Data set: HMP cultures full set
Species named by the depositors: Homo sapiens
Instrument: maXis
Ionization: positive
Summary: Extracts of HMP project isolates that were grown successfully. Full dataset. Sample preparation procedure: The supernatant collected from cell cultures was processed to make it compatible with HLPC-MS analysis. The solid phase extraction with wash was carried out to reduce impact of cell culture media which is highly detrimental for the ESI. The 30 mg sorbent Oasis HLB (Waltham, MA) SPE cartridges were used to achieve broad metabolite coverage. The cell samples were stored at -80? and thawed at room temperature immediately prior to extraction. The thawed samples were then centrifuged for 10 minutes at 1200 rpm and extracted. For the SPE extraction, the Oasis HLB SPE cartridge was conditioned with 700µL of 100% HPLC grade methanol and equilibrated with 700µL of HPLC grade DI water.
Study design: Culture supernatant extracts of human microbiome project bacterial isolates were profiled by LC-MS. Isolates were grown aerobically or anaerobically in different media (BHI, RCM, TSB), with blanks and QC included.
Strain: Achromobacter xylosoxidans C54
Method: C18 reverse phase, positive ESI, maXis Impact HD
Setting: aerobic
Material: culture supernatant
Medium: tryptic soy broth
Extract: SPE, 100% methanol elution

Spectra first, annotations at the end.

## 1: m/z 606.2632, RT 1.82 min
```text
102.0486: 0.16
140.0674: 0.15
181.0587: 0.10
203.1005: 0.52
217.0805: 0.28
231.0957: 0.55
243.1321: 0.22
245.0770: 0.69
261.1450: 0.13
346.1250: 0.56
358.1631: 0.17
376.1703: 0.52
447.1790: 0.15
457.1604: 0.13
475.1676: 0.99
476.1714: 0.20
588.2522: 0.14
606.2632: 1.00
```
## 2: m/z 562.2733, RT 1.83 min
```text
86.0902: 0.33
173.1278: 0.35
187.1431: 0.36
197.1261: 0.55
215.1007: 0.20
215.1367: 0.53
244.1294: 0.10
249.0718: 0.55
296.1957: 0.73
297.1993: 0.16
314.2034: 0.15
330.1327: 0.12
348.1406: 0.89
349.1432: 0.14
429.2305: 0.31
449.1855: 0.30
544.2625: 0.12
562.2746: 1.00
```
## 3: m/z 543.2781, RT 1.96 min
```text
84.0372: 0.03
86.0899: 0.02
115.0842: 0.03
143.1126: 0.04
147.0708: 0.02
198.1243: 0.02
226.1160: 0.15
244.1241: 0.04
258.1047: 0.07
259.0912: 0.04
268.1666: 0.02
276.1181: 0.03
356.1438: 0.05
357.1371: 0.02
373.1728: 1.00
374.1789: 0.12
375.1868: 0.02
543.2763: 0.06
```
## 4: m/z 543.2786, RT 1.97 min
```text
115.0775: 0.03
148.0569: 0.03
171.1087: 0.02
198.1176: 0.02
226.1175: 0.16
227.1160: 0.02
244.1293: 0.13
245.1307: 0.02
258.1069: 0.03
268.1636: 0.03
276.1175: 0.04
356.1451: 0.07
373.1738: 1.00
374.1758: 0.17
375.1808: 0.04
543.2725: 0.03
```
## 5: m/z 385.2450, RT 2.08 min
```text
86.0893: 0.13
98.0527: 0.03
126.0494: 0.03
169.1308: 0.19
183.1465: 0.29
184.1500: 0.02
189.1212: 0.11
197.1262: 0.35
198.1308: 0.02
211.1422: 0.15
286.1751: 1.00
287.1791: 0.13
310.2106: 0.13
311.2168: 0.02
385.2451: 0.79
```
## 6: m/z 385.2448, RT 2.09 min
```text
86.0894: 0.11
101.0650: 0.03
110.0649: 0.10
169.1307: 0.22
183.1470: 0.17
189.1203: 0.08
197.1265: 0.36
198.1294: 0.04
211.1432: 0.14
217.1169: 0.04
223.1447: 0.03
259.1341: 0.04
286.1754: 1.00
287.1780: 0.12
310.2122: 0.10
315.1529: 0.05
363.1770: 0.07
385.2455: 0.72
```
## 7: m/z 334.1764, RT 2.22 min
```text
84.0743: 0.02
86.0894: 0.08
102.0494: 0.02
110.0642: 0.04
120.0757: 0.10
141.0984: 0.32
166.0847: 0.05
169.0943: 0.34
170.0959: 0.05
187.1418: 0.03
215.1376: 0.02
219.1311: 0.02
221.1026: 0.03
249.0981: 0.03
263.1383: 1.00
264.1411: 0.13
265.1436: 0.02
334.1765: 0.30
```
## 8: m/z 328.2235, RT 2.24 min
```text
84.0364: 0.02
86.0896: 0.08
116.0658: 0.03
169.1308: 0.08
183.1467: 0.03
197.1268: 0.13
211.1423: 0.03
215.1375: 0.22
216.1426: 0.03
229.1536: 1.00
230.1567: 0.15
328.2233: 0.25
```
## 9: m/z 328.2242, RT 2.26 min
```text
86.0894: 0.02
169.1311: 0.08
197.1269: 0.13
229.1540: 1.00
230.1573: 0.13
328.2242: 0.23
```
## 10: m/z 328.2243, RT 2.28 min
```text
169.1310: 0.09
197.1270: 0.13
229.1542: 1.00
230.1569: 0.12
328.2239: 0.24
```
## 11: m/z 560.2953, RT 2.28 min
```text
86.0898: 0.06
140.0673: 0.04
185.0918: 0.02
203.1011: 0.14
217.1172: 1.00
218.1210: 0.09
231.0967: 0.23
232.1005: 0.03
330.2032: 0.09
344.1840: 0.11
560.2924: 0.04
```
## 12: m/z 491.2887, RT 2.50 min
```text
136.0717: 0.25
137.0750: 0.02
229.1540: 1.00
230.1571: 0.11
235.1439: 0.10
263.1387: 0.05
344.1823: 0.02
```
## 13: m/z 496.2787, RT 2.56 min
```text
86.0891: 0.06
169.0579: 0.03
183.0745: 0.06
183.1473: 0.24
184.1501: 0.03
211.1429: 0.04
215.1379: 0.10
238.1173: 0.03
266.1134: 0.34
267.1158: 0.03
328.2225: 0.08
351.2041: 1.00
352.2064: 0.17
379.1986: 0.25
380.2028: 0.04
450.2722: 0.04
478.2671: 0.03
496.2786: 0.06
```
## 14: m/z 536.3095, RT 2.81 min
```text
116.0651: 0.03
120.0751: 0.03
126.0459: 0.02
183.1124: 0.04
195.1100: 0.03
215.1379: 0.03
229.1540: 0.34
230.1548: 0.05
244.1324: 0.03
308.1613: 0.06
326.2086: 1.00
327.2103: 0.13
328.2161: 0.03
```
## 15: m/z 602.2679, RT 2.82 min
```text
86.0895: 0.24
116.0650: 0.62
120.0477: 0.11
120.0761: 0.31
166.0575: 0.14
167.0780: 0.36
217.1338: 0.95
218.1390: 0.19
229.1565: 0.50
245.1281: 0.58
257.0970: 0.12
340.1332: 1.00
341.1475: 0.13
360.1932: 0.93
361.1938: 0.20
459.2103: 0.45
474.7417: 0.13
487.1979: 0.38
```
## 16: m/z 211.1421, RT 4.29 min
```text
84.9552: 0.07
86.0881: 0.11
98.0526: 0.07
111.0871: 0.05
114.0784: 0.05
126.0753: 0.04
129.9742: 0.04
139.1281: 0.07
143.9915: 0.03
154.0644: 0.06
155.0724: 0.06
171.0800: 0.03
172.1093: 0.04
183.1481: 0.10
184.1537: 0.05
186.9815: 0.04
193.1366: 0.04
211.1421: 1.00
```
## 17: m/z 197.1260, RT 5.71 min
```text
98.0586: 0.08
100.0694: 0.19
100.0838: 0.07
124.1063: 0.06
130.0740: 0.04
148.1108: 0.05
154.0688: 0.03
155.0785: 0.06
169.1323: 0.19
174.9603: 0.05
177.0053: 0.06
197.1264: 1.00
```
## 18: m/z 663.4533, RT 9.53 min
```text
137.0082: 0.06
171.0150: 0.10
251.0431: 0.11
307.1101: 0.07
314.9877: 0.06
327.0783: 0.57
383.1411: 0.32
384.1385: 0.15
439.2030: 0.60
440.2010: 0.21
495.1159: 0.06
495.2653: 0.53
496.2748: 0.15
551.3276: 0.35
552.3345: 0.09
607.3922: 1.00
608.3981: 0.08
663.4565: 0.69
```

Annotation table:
1 (606.2632): C24H40N5O13+; most likely C24H39N5O13 as [M+H]+. No structure assigned.
Fragment ions: 217.0805: C8H13N2O5+; 243.1321: C11H19N2O4+; 245.0770: C9H13N2O6+; 261.1450: C11H21N2O5+; 346.1250: C13H20N3O8+; 358.1631: C17H26O8+•; 376.1703: C15H26N3O8+; 447.1790: C15H31N2O13+; 457.1604: C23H25N2O8+; 588.2522: C24H38N5O12+; 606.2632: precursor
2 (562.2733): C23H40N5O11+; most likely C23H39N5O11 as [M+H]+. No structure assigned.
Fragment ions: 173.1278: C8H17N2O2+; 187.1431: C9H19N2O2+; 197.1261: C8H15N5O+•; 244.1294: C10H18N3O4+; 249.0718: C8H13N2O7+; 296.1957: C15H26N3O3+; 314.2034: C10H28N5O6+; 348.1406: C13H22N3O8+; 449.1855: C17H29N4O10+; 544.2625: C23H38N5O10+; 562.2746: precursor
3 (543.2781): C23H39N6O9+; most likely C23H38N6O9 as [M+H]+. No structure assigned.
Fragment ions: 258.1047: C5H16N5O7+; 356.1438: C15H22N3O7+; 543.2763: precursor
Chance of each structure for C23H38N6O9 [M+H]+: CCC(C)C(NC(=O)CN)C(=O)N1CCCC1C(=O)NC(CCC(N)=O)C(=O)NC(CCC(=O)O)C(=O)O (in silico): 0.12; CC(C)CC(NC(=O)CN)C(=O)N1CCCC1C(=O)NC(CCC(N)=O)C(=O)NC(CCC(=O)O)C(=O)O (in silico): 0.09; something else: 0.79
4 (543.2786): C23H39N6O9+; most likely C23H38N6O9 as [M+H]+. No structure assigned.
Fragment ions: 226.1175: C10H16N3O3+; 244.1293: C10H18N3O4+; 276.1175: C10H18N3O6+; 356.1451: C15H22N3O7+; 373.1738: C20H25N2O5+; 543.2725: precursor
5 (385.2450): C18H33N4O5+; most likely C18H32N4O5 as [M+H]+. No structure assigned.
Fragment ions: 211.1422: C11H19N2O2+; 286.1751: C13H24N3O4+; 310.2106: C16H28N3O3+; 385.2451: precursor
Chance of each structure for C18H32N4O5 [M+H]+: CC(C)CC(NC(=O)C1CCCN1C(=O)C(N)C(C)C)C(=O)NCC(=O)O (in silico): 0.07; CCC(C)C(NC(=O)C1CCCN1C(=O)C(N)C(C)C)C(=O)NCC(=O)O (in silico): 0.04; something else: 0.89
6 (385.2448): C18H33N4O5+; most likely C18H32N4O5 as [M+H]+. No structure assigned.
Fragment ions: 197.1265: C10H17N2O2+; 211.1432: C11H19N2O2+; 286.1754: C13H24N3O4+; 310.2122: C16H28N3O3+; 385.2455: precursor
Chance of each structure for C18H32N4O5 [M+H]+: CC(C)CC(NC(=O)C1CCCN1C(=O)C(N)C(C)C)C(=O)NCC(=O)O (in silico): 0.07; CCC(C)C(NC(=O)C1CCCN1C(=O)C(N)C(C)C)C(=O)NCC(=O)O (in silico): 0.04; something else: 0.89
7 (334.1764): C17H24N3O4+; most likely C17H23N3O4 as [M+H]+. No structure assigned.
Fragment ions: 120.0757: C3H10N3O2+; 166.0847: C9H12NO2+; 263.1383: C14H19N2O3+; 334.1765: precursor
Chance of each structure for C17H23N3O4 [M+H]+: Ala-Pro-Phe, CC(N)C(=O)N1CCCC1C(=O)NC(Cc1ccccc1)C(=O)O: 0.46; something else: 0.54
8 (328.2235): C16H30N3O4+; most likely C16H29N3O4 as [M+H]+. No structure assigned. Likely class: Carboxylic acids and derivatives.
Fragment ions: 197.1268: C10H17N2O2+; 215.1375: C10H19N2O3+; 229.1536: C11H21N2O3+; 328.2233: precursor
Chance of each structure for C16H29N3O4 [M+H]+: Diprotin B, CC(C)CC(NC(=O)C1CCCN1C(=O)C(N)C(C)C)C(=O)O: 0.50; CCC(C)C(NC(=O)C1CCCN1C(=O)C(N)C(C)C)C(=O)O: 0.31; something else: 0.19
9 (328.2242): C16H30N3O4+; most likely C16H29N3O4 as [M+H]+. No structure assigned. Likely class: Carboxylic acids and derivatives.
Fragment ions: 197.1269: C10H17N2O2+; 229.1540: C11H21N2O3+; 328.2242: precursor
Chance of each structure for C16H29N3O4 [M+H]+: Diprotin B, CC(C)CC(NC(=O)C1CCCN1C(=O)C(N)C(C)C)C(=O)O: 0.50; CCC(C)C(NC(=O)C1CCCN1C(=O)C(N)C(C)C)C(=O)O: 0.31; something else: 0.19
10 (328.2243): C16H30N3O4+; most likely C16H29N3O4 as [M+H]+. No structure assigned.
Fragment ions: 197.1270: C10H17N2O2+; 229.1542: C11H21N2O3+; 328.2239: precursor
Chance of each structure for C16H29N3O4 [M+H]+: Diprotin B, CC(C)CC(NC(=O)C1CCCN1C(=O)C(N)C(C)C)C(=O)O: 0.50; CCC(C)C(NC(=O)C1CCCN1C(=O)C(N)C(C)C)C(=O)O: 0.31; something else: 0.19
11 (560.2953): C24H42N5O10+; most likely C24H41N5O10 as [M+H]+. No structure assigned. Likely class: Polypeptides.
Fragment ions: 203.1011: C8H15N2O4+; 217.1172: C9H17N2O4+; 231.0967: C9H15N2O5+; 344.1840: C17H28O7+•; 560.2924: precursor
Chance of each structure for C24H41N5O10 [M+H]+: CCC(C)C(NC(=O)C(CCC(=O)O)NC(=O)C(N)C(C)O)C(=O)N1CCCC1C(=O)NC(C(=O)O)C(C)O (in silico): 0.12; CC(C)CC(NC(=O)C(CCC(=O)O)NC(=O)C(N)C(C)O)C(=O)N1CCCC1C(=O)NC(C(=O)O)C(C)O (in silico): 0.07; something else: 0.81
12 (491.2887): Ion formula C25H39N4O6+; adduct and structure open.
Fragment ions: 136.0717: C3H10N3O3+; 229.1540: C11H21N2O3+; 235.1439: C13H19N2O2+; 263.1387: C14H19N2O3+
13 (496.2787): C23H38N5O7+; most likely C23H37N5O7 as [M+H]+. No structure assigned.
Fragment ions: 215.1379: C10H19N2O3+; 266.1134: C12H16N3O4+; 328.2225: C16H30N3O4+; 450.2722: C22H36N5O5+; 496.2786: precursor
Chance of each structure for C23H37N5O7 [M+H]+: CCC(C)C(NC(=O)C1CCCN1C(=O)CNC(=O)C1CCC(=O)N1)C(=O)NC(C(=O)O)C(C)C (in silico): 0.15; CC(C)CC(NC(=O)C1CCCN1C(=O)CNC(=O)C1CCC(=O)N1)C(=O)NC(C(=O)O)C(C)C (in silico): 0.04; something else: 0.81
14 (536.3095): C26H42N5O7+; most likely C26H41N5O7 as [M+H]+. No structure assigned. Likely class: Polypeptides.
Fragment ions: 229.1540: C11H21N2O3+
Chance of each structure for C26H41N5O7 [M+H]+: CCC(C)C(NC(=O)C1CCCN1C(=O)C1CCCN1C(=O)C(NC(=O)C1CCC(=O)N1)C(C)C)C(=O)O (in silico): 0.10; CC(C)CC(NC(=O)C1CCCN1C(=O)C1CCCN1C(=O)C(NC(=O)C1CCC(=O)N1)C(C)C)C(=O)O (in silico): 0.06; something else: 0.84
15 (602.2679): C29H40N5O7S+; most likely C29H39N5O7S as [M+H]+. No structure assigned.
Fragment ions: 120.0477: C4H10NOS+; 120.0761: C3H10N3O2+; 217.1338: C13H17N2O+; 245.1281: C14H17N2O2+
Chance of each structure for C29H39N5O7S [M+H]+: CSCCC(NC(=O)C1CCC(=O)N1)C(=O)N1CCCC1C(=O)NC(Cc1ccccc1)C(=O)N1CCCC1C(=O)O (in silico): 0.21; something else: 0.79
16 (211.1421): Unknown.
17 (197.1260): No confident match or formula.
18 (663.4533): [M+H]+ of C42H63O4P. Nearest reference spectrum Tris(2,4-di-tert-butylphenyl)phosphate, C(C)(C)(C)c1ccc(OP(=O)(Oc2ccc(C(C)(C)C)cc2C(C)(C)C)Oc2ccc(C(C)(C)C)cc2C(C)(C)C)c(C(C)(C)C)c1; the fit is partial, so an isomer is as likely.
Fragment ions: 383.1411: C22H24O4P+; 439.2030: C26H32O4P+; 495.2653: C30H40O4P+; 496.2748: C30H41O4P+•; 551.3276: C34H48O4P+; 607.3922: C38H56O4P+; 663.4565: precursor
